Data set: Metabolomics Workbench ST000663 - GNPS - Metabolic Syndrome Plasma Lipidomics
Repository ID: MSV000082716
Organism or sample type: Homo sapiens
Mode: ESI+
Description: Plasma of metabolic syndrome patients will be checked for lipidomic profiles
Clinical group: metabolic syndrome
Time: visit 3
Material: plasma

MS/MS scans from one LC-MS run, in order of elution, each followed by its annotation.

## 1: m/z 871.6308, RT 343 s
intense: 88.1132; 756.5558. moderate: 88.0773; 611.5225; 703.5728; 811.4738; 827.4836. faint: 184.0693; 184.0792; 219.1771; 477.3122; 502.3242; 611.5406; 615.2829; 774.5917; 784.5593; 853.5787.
Unassigned.

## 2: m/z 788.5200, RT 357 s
intense: 184.0734 [C5H15NO4P+]; 603.5255; 647.5042 [C43H67O4+]; 776.5811. moderate: 728.5128; 730.5926; 777.5904; 782.5684. faint: 361.2744 [C23H37O3+]; 478.3243; 500.3122 [C26H47NO6P+]; 502.3330 [C26H49NO6P+]; 573.4884 [C37H65O4+]; 599.4951; 645.4327; 729.5170; 729.5889; 744.5606; 756.5661; 776.6137; 777.5704; 785.9827.
Composition C45H75NO8P+; not identified further. Class: Glycerophospholipids. Confidence 0.97.

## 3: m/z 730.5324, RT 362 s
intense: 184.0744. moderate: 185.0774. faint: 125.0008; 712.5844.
Lipid: PC 32:2 (C40H76NO8P, [M+H]+). Sum composition; the individual chains are not resolved.

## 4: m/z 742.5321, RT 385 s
intense: 601.5077; 742.5278. moderate: 184.0752 [C12H10NO+]; 313.2783 [C22H35N+•]; 599.5013 [C39H67O4+]; 600.5038. faint: 314.2722; 315.2800; 599.5269; 627.5422.
The ion is best explained as C41H77NO8P+.

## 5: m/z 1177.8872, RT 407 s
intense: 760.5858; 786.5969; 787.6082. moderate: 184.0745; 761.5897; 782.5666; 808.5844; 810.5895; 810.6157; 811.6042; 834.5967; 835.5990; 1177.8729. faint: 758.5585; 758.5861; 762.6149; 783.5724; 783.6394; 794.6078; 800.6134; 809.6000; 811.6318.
Unassigned.

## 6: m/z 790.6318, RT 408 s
intense: 184.0737 [C5H15NO4P+]; 185.0758; 186.0782. moderate: 605.5459; 786.6069. faint: 187.0823; 788.0787; 788.6160.
[M+H]+ of PC 36:0, C44H88NO8P (rule-based lipid annotation). Only the total of carbons and double bonds is known.

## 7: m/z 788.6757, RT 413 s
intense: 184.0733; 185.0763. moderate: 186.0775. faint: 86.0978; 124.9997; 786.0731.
Unknown.

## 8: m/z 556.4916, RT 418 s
intense: 521.4599 [C33H61O4+ (H2O + NH3 lost)]. moderate: 285.2420 [C17H33O3+]; 556.4929 [C33H66NO5+ (precursor)]. faint: 257.2116 [C15H29O3+]; 265.2541 [C18H33O+]; 283.2287 [C17H31O3+]; 313.2699.
Ion C33H66NO5+, likely [M+NH4]+ of C33H62O5; structure open. Class: Glycerolipids. Confidence 0.96.

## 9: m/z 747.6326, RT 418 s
intense: 184.0737 [C5H15NO4P+]; 606.5433. moderate: 185.0751; 604.5371; 605.5443. faint: 124.9995; 186.0773.
Lipid: SM 37:0;O2 (C42H87N2O6P, [M+H]+).

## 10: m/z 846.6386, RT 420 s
intense: 846.6337 [C50H89NO7P+ (precursor)]. moderate: 184.0728 [C5H15NO4P+]; 788.6049 [C48H85O6P+•]. faint: 185.0781; 787.5991 [C48H84O6P+ (C2H5NO lost)]; 787.6174.
Level 3: PC O-42:7 | C50H88NO7P | [M+H]+.

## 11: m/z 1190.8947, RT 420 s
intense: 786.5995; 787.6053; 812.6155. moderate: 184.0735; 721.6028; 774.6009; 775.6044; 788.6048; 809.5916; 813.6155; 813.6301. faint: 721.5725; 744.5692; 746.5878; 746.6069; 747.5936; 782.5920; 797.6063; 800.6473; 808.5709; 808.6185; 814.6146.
Not annotated.

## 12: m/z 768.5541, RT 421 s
intense: 627.5327 [C41H71O4+]; 768.5522 [C43H79NO8P+ (precursor)]. moderate: 341.3041 [C21H41O3+].
Composition C43H79NO8P+; not identified further. Confidence 0.97.

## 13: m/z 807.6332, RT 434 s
intense: 807.6307 [C45H89N2NaO6P+ (precursor)]. moderate: 624.5672; 748.5568 [C42H80NNaO6P+ (C3H9N lost)]. faint: 184.0732; 504.3328; 506.3598; 579.5342; 584.5742; 605.5572; 785.6574.
[M+Na]+ of SM 40:2;O2, C45H89N2O6P. Confidence 0.98.

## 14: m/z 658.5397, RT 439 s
intense: 337.2713 [C21H37O3+]; 623.4971; 641.5149 [C41H69O5+ (NH3 lost)]; 658.5365 [C41H72NO5+ (precursor)]. moderate: 339.2854; 361.2787 [C26H35N+•]. faint: 121.1000; 131.0931; 133.1045; 157.0996; 171.1171; 175.1404; 185.1371; 201.1609; 203.1796 [C15H23+]; 213.1677; 245.2225; 267.2021; 269.2229; 285.2209 [C20H29O+]; 287.2350 [C20H31O+]; 359.2578 [C23H35O3+].
Composition C41H72NO5+; not identified further. Confidence 1.00.

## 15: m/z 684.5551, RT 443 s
intense: 337.2737 [C21H37O3+]; 649.5184 [C43H69O4+ (H2O + NH3 lost)]; 667.5342 [C43H71O5+ (NH3 lost)]; 684.5560 [C43H74NO5+ (precursor)]. moderate: 387.2873 [C25H39O3+]; 625.3203; 643.3092. faint: 133.1017; 161.1314 [C12H17+]; 175.1431; 295.2442; 313.2473; 322.1345; 341.0067; 341.0241; 355.0610; 361.2683; 389.2971; 667.2118.
Level 3: DG 18:2_22:5 | C43H70O5 | [M+NH4]+. Double-bond positions are not determined.

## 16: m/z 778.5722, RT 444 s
intense: 778.5714 [C45H81NO7P+ (precursor)]. moderate: 387.2882 [C25H39O3+]; 392.2946; 637.5579 [C43H73O3+]. faint: 184.0746; 186.0804; 294.3173 [C20H40N+]; 361.2721 [C23H37O3+]; 389.3119; 418.3086; 484.2814; 510.2966 [C27H45NO6P+]; 760.5688 [C45H79NO6P+ (H2O lost)]; 761.2811; 761.3166; 776.0521.
Composition C45H81NO7P+; not identified further. Class: Glycerophospholipids. Confidence 1.00.

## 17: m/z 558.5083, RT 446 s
intense: 523.4680. moderate: 285.2426 [C17H33O3+]; 313.2728 [C19H37O3+]. faint: 211.2067 [C14H27O+]; 257.2103 [C15H29O3+]; 313.2984; 341.2999; 558.5024.
Fragments are those of a diacylglycerol. Mass fits DG 14:0_16:0, C33H64O5, as [M+NH4]+.

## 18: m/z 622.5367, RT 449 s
intense: 587.4993 [C38H67O4+ (H2O + NH3 lost)]. moderate: 325.2720 [C20H37O3+]; 337.2700; 622.5360 [C38H72NO5+ (precursor)]. faint: 263.2387 [C18H31O+]; 323.2515; 337.2794; 566.4604; 605.5098 [C38H69O5+ (NH3 lost)].
Ion formula probably C38H72NO5+.

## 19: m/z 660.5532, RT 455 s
intense: 625.5188 [C41H69O4+ (H2O + NH3 lost)]; 643.5261 [C41H71O5+ (NH3 lost)]; 660.5552 [C41H74NO5+ (precursor)]. moderate: 337.2716 [C21H37O3+]; 339.2882 [C21H39O3+]; 363.2920. faint: 129.0586; 131.0900; 135.1144; 189.1620; 265.2472; 271.2429 [C20H31+]; 287.2335; 289.2491; 311.2583 [C19H35O3+]; 335.2573 [C21H35O3+]; 361.2693; 365.3010; 389.3065 [C25H41O3+]; 551.4673; 623.5501; 642.5472.
Ion C41H74NO5+, likely [M+NH4]+ of C41H70O5; structure open. Confidence 0.99.

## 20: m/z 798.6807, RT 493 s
intense: 618.6202 [C41H80NO2+]; 780.6679 [C47H90NO7+ (H2O lost)]; 798.6736 [C47H92NO8+ (precursor)]. moderate: 264.2689 [C18H34N+]; 391.2843 [C24H39O4+]; 600.6062 [C41H78NO+]. faint: 149.0243 [C8H5O3+]; 184.0742; 250.2525 [C17H32N+]; 261.1502; 279.1586 [C16H23O4+]; 282.2837; 588.6030; 602.6132; 636.6249.
C47H92NO8+ fits the precursor and fragments; [M+H]+ of C47H91NO8. Structure not assigned.

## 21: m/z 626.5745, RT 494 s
intense: 327.2914 [C20H39O3+]; 591.5141; 591.5359 [C38H71O4+ (H2O + NH3 lost)]; 626.5675 [C38H76NO5+ (precursor)]. moderate: 295.1111; 339.2902 [C21H39O3+]; 341.0243; 353.3162. faint: 149.0448; 221.0878; 265.2543; 297.0977; 325.2744 [C20H37O3+]; 370.1221; 609.1978.
Ion C38H76NO5+, likely [M+NH4]+ of C38H72O5; structure open. Confidence 0.94.

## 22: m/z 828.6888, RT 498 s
intense: 828.6841 [C48H94NO9+ (precursor)]. moderate: 184.0742 [C9H12O4+•]; 630.6156 [C42H80NO2+]; 648.6279; 810.6815 [C48H92NO8+ (H2O lost)]. faint: 185.0773; 252.2700 [C17H34N+]; 264.2703 [C18H34N+]; 282.2744; 384.3824; 618.6073; 632.6296; 666.6374; 815.6910; 816.7065; 826.0001.
C48H93NO9, seen as [M+H]+: HexCer 42:1;O3. Sum composition; the individual chains are not resolved.

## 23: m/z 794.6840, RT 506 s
intense: 794.6835 [C48H92NO7+ (precursor)]. moderate: 264.2684 [C18H34N+]. faint: 184.0742 [C9H12O4+•]; 252.2684 [C17H34N+]; 282.2783 [C18H36NO+]; 368.3851; 444.3279; 497.3878; 503.4101; 521.3847; 523.4179; 577.5117; 602.6217 [C41H80NO+]; 614.6262 [C42H80NO+]; 616.6358 [C42H82NO+]; 632.6315 [C42H82NO2+]; 734.5930; 759.6613; 792.1718.
Ion C48H92NO7+, likely [M+H-H2O]+ of C48H93NO8; structure open. Confidence 0.96.

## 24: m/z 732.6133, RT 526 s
intense: 732.6049. moderate: 435.3453 [C27H47O4+]; 437.3619 [C27H49O4+]; 573.4844 [C37H65O4+]; 599.4946 [C38H65NO4+•]. faint: 184.0721 [C9H12O4+•]; 359.3017; 409.3264; 409.3390; 411.3399; 433.3329 [C27H45O4+]; 461.3539; 461.3738; 491.4054; 496.3304; 543.4413 [C35H59O4+]; 545.4398; 697.5532; 697.5744; 697.5955; 715.5731; 715.6248.
Level 4: C45H82NO6+.

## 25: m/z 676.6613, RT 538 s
intense: 658.6451 [C44H84NO2+ (H2O lost)]. moderate: 264.2682 [C18H34N+]; 292.3020 [C20H38N+]; 608.6342 [C40H82NO2+ (C4H4O lost)]; 640.6403 [C44H82NO+ (2 H2O lost)]. faint: 184.0683; 252.2703; 262.2549; 280.2965; 282.2764; 290.2852 [C20H36N+]; 308.2926; 310.3187; 560.4496; 628.6290; 656.6523; 674.5091.
Cer 44:2;O2, C44H85NO3, [M+H]+; ceramide by its class-specific fragments. Sum composition; the individual chains are not resolved.
